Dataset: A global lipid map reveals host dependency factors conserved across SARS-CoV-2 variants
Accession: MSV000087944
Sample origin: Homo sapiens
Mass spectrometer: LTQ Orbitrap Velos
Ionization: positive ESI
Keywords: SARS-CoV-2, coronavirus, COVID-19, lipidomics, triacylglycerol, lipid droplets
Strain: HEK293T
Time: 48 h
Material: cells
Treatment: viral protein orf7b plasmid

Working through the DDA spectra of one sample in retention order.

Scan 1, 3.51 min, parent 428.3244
# large (15-100%)
133.0868 [C6H13O3+] 173.1540 [C10H21O2+] 177.1131 [C8H17O4+]
# small (0-15%)
99.1061 117.0913 [C6H13O2+] 128.9543 129.1277 [C8H17O+] 136.0346 159.0148 [C2H7O8+] 187.1791 217.1814 [C12H25O3+] 288.8689 327.2018 411.2979 [C20H43O8+ (NH3 lost)]
ID: C20H46NO8+; most likely C20H42O8 as [M+NH4]+. No structure assigned.
Candidates for C20H42O8 [M+NH4]+, with the chance of each: CCCCCCOCCOCCOCCOCCOCCOCCOCCO (51%) | CCC(C)CCOCCOCCOCCOCCOCCOCCOCCO (10%) | CC(C)(C)CCOCCOCCOCCOCCOCCOCCOCCO (6%) | CCCC(C)COCCOCCOCCOCCOCCOCCOCCO (3%) | other (30%)

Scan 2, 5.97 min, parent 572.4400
# large (15-100%)
133.0866 [C6H13O3+] 177.1129 [C8H17O4+]
# small (0-15%)
99.1175 [C7H15+] 117.0915 [C6H13O2+] 131.0712 [C6H11O3+] 141.1642 [C10H21+] 185.1917 [C12H25O+] 221.1410 229.2177 [C14H29O2+] 273.2468
ID: C28H62NO10+; most likely C28H58O10 as [M+NH4]+. No structure assigned.
Candidates for C28H58O10 [M+NH4]+, with the chance of each: CCCCCCCCCCOCCOCCOCCOCCOCCOCCOCCOCCOCCO (50%) | CC(C)CCCCCCCOCCOCCOCCOCCOCCOCCOCCOCCOCCO (5%) | other (45%)

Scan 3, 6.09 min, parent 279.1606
# large (15-100%)
149.0243 [C8H5O3+ (C8H18O lost)]
# small (0-15%)
126.0140 133.0313 138.0545 178.0346 223.1378 252.0421
ID: C16H23O4+; most likely C16H22O4 as [M+H]+. No structure assigned. Class: Benzene and substituted derivatives.
Candidates for C16H22O4 [M+H]+, with the chance of each: Diisobutyl phthalate, CC(C)COC(=O)c1ccccc1C(=O)OCC(C)C (30%) | Dibutyl phthalate, CCCCOC(=O)c1ccccc1C(=O)OCCCC (7%) | Octyl hydrogen phthalate, CCCCCCCCOC(=O)c1ccccc1C(=O)O (5%) | MEHP, CCCCC(CC)COC(=O)c1ccccc1C(=O)O (5%) | other (53%)

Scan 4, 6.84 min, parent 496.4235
# large (15-100%)
133.0867 177.1132 184.0744 283.1770 [C12H27O7+] 435.1898
# small (0-15%)
97.1018 [C7H13+] 104.1075 111.1175 [C8H15+] 167.9811 185.0788 186.0793 195.1246 [C8H19O5+] 285.2809 479.3966 [C26H55O7+ (NH3 lost)]
ID: C26H58NO7+; most likely C26H54O7 as [M+NH4]+. No structure assigned.
Candidates for C26H54O7 [M+NH4]+, with the chance of each: 3,6,9,12,15,18-Hexaoxadotriacontan-1-ol, CCCCCCCCCCCCCCOCCOCCOCCOCCOCCOCCO (24%) | CCCCCCCCCCCCC(C)OCCOCCOCCOCCOCCOCCO (in silico) (7%) | other (69%)

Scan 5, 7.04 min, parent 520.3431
# large (15-100%)
104.1076 [C5H14NO+] 184.0745 [C5H15NO4P+] 520.3435 [C26H51NO7P+ (precursor)]
# small (0-15%)
264.2704 [C18H34N+] 502.3325 [C26H49NO6P+ (H2O lost)]
ID: [M+H]+ of LPC 18:2, C26H50NO7P (rule-based lipid annotation).

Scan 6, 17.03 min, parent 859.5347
# large (15-100%)
207.9996 283.0209 [C6H13NaO9P+] 577.5232 [C37H69O4+]
# small (0-15%)
120.9670 265.0105 599.5054 673.5218 674.5247
ID: [M+Na]+ of PI 34:1, C43H81O13P.

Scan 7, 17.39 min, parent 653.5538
# large (15-100%)
91.0548 [C7H7+] 93.0705 [C7H9+] 95.0861 [C7H11+] 97.1017 [C7H13+] 105.0705 [C8H9+] 107.0862 [C8H11+] 109.1018 [C8H13+] 117.0706 [C9H9+] 119.0862 [C9H11+] 131.0864 [C10H11+] 133.1020 [C10H13+] 145.1021 [C11H13+] 528.4778 653.5545 [C43H73O4+ (precursor)]
ID: Composition C43H73O4+; not identified further.

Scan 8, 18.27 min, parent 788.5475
# large (15-100%)
120.9668 164.0094 184.0746 [C5H15NO4P+] 603.5385 [C39H71O4+ (C3H8NO6P lost)] 605.5167 [C38H69O5+ (C4H10NO5P lost)] 625.5147 647.4979
# small (0-15%)
95.0861 [C7H11+] 97.1015 [C7H13+] 265.2539 [C18H33O+] 339.2898 646.4919 729.4958 745.4811
ID: C42H79NO10P+; most likely C42H78NO10P as [M+H]+. No structure assigned. Class: Glycerophospholipids.

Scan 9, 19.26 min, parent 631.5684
# large (15-100%)
95.0861 [C7H11+] 97.1018 [C7H13+] 109.1019 [C8H13+] 123.1176 [C9H15+] 631.5702 [C41H75O4+ (precursor)]
# small (0-15%)
93.0704 [C7H9+] 107.0862 [C8H11+] 111.1176 [C8H15+] 121.1020 [C9H13+] 135.1177 [C10H15+] 137.1334 [C10H17+] 149.1335 [C11H17+] 267.2699 [C18H35O+] 291.2700 [C20H35O+]
ID: Ion formula probably C41H75O4+.

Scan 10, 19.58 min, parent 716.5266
# large (15-100%)
184.0745 [C5H15NO4P+] 575.5071 [C37H67O4+ (C2H8NO4P lost)]
# small (0-15%)
146.9828 570.5510 592.5330 [C37H70NO4+ (C2H5O4P lost)]
ID: Composition C39H75NO8P+; not identified further. Class: Glycerophospholipids.

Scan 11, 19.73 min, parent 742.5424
# large (15-100%)
184.0743 [C5H15NO4P+] 601.5222 [C39H69O4+ (C2H8NO4P lost)]
# small (0-15%)
95.0860 [C7H11+] 97.1017 [C7H13+] 109.1018 [C8H13+] 121.1018 [C9H13+] 123.1174 [C9H15+] 135.1176 [C10H15+] 149.1335 263.2384 [C18H31O+] 265.2541 [C18H33O+] 306.2808 [C20H36NO+] 337.2749 [C21H37O3+] 339.2907
ID: Composition C41H77NO8P+; not identified further. Class: Glycerophospholipids.

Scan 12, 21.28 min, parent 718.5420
# large (15-100%)
184.0745 [C5H15NO4P+] 577.5225 [C37H69O4+ (C2H8NO4P lost)]
# small (0-15%)
95.0860 [C7H11+]
ID: Composition C39H77NO8P+; not identified further.

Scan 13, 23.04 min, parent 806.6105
# large (15-100%)
392.2952 [C20H43NO4P+] 415.3236 [C27H43O3+]
# small (0-15%)
91.0548 [C7H7+] 93.0706 [C7H9+] 95.0862 [C7H11+] 107.0863 [C8H11+] 109.1019 119.0864 [C9H11+] 121.1020 [C9H13+] 133.1022 [C10H13+] 294.3176 [C20H40N+]
ID: Composition C47H85NO7P+; not identified further.

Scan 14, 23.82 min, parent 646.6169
# large (15-100%)
250.2541 [C17H32N+] 262.2548 [C18H32N+] 264.2703 [C18H34N+] 280.2654 [C18H34NO+]
# small (0-15%)
108.0402 252.7841 300.7818 325.0414 347.1830 395.2656 450.1441 593.5794 602.4663 628.6074 [C42H78NO2+ (H2O lost)]
ID: C42H80NO3+; most likely C42H79NO3 as [M+H]+. No structure assigned.

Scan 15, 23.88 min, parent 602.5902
# large (15-100%)
262.2545 [C18H32N+] 280.2652 [C18H34NO+]
# small (0-15%)
250.2546 [C17H32N+]
ID: Composition C40H76NO2+; not identified further. Class: Fatty Acyls.

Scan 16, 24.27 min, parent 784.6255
# large (15-100%)
393.3387 [C25H45O3+] 395.3542 [C25H47O3+]
# small (0-15%)
95.0861 [C7H11+] 97.1018 109.1019 120.9668 164.0094 294.3173 [C20H40N+] 339.2916 [C21H39O3+] 392.2948 [C20H43NO4P+] 421.3698 620.6096 740.5689 741.5715
ID: C45H87NO7P+; most likely C45H86NO7P as [M+H]+. No structure assigned.

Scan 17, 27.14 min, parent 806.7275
# large (15-100%)
95.0860 [C7H11+] 109.1018 [C8H13+] 121.1017 [C9H13+] 123.1174 [C9H15+] 268.3013 [C18H38N+] 507.4440 [C32H59O4+] 521.4591 [C33H61O4+] 533.4598 [C34H61O4+] 535.4746 [C34H63O4+] 547.4749 [C35H63O4+] 549.4920 [C35H65O4+] 561.4911 [C36H65O4+] 563.5069 [C36H67O4+] 788.5939
ID: Composition C50H96NO6+; not identified further.

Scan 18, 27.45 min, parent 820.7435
# large (15-100%)
95.0861 [C7H11+] 109.1018 [C8H13+] 121.1019 [C9H13+] 237.2229 [C16H29O+] 268.3017 [C18H38N+] 521.4597 [C33H61O4+] 523.4753 [C33H63O4+] 547.4755 [C35H63O4+] 549.4913 [C35H65O4+] 575.5071 [C37H67O4+]
# small (0-15%)
123.1176 [C9H15+] 135.1177 [C10H15+] 313.2756 [C19H37O3+] 577.5229 [C37H69O4+]
ID: Composition C51H98NO6+; not identified further. Class: Glycerolipids.

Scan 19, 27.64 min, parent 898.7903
# large (15-100%)
575.5458 [C41H69N+•] 577.5371 [C41H69O+] 599.5168 625.5617 881.7670 [C57H101O6+ (NH3 lost)]
# small (0-15%)
523.5099 [C34H67O3+] 549.5145 601.4947 603.5131 627.6790 653.5727 840.7928 863.7231
ID: Composition C57H104NO6+; not identified further.

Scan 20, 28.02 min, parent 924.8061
# large (15-100%)
579.5753 [C38H75O3+] 623.5071 [C41H67O4+] 907.7532
# small (0-15%)
293.2271 311.2383 [C22H31O+] 651.5999 [C44H77NO2+•]
ID: C59H106NO6+; most likely C59H102O6 as [M+NH4]+. No structure assigned. Class: Glycerolipids.

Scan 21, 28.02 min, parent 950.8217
# large (15-100%)
95.0856 [C7H11+] 109.1015 [C8H13+] 605.5533 [C39H73O4+] 649.5280 651.5388 [C43H71O4+]
# small (0-15%)
117.0705 [C9H9+] 119.0857 [C9H11+] 121.1018 [C9H13+] 131.0858 [C10H11+] 145.1019 [C11H13+] 265.2536 [C18H33O+] 311.2383 [C22H31O+] 341.3063 [C21H41O3+] 689.9943
ID: Composition C61H108NO6+; not identified further.

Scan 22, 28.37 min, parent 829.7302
# large (15-100%)
551.5070 [C35H67O4+] 573.4891 [C35H66NaO4+] 829.7311 [C51H98NaO6+ (precursor)]
# small (0-15%)
95.0881 109.1039 239.2386 [C16H31O+] 523.4755 [C33H63O4+] 545.4575 [C33H62NaO4+] 552.5107 574.4927 579.5385 [C37H71O4+] 601.5209 [C37H70NaO4+]
ID: Ion formula probably C51H98NaO6+.

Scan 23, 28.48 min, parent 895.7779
# large (15-100%)
895.7779 [C56H104NaO6+ (precursor)]
# small (0-15%)
265.2544 [C18H33O+] 577.5228 [C37H69O4+] 589.5233 [C38H69O4+] 591.5384 [C38H71O4+] 599.5049 603.5386 [C39H71O4+] 605.5540 [C39H73O4+] 611.5045 [C38H68NaO4+] 613.5204 [C38H70NaO4+] 617.5537 [C40H73O4+] 625.5204 [C39H70NaO4+] 627.5364 639.5364 [C40H72NaO4+]
ID: C56H104NaO6+; most likely C56H104O6 as [M+Na]+. No structure assigned.

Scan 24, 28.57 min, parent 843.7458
# large (15-100%)
565.5216 843.7452 [C52H100NaO6+ (precursor)]
# small (0-15%)
95.0860 [C7H11+] 109.1016 [C8H13+] 123.1173 [C9H15+] 239.2383 [C16H31O+] 537.4905 [C34H65O4+] 551.5063 [C35H67O4+] 559.4727 [C34H64NaO4+] 573.4880 [C35H66NaO4+] 579.5373 587.5039 [C36H68NaO4+] 593.5551 [C38H73O4+] 601.5190 [C37H70NaO4+]
ID: C52H100NaO6+; most likely C52H100O6 as [M+Na]+. No structure assigned. Class: Glycerolipids.

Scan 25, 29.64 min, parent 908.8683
# large (15-100%)
551.5137 579.5392 [C37H71O4+] 607.5729 635.6053
# small (0-15%)
523.4883 608.1749 663.5953
ID: Lipid: TG 54:0 (C57H110O6, [M+NH4]+).

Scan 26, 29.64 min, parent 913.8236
# large (15-100%)
913.8242 [C57H110NaO6+ (precursor)]
# small (0-15%)
95.0862 [C7H11+] 109.1019 [C8H13+] 239.2387 [C16H31O+] 523.4749 [C33H63O4+] 545.4573 [C33H62NaO4+] 551.5073 [C35H67O4+] 573.4879 [C35H66NaO4+] 579.5385 [C37H71O4+] 601.5202 [C37H70NaO4+] 607.5698 [C39H75O4+] 629.5520 [C39H74NaO4+] 635.6013 [C41H79O4+] 657.5831 [C41H78NaO4+]
ID: C57H110NaO6+; most likely C57H110O6 as [M+Na]+. No structure assigned.

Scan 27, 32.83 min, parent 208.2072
# large (15-100%)
166.1602 [C11H20N+ (C3H6 lost)]
# small (0-15%)
149.0773 185.1171 190.1954
ID: Composition C14H26N+; not identified further.
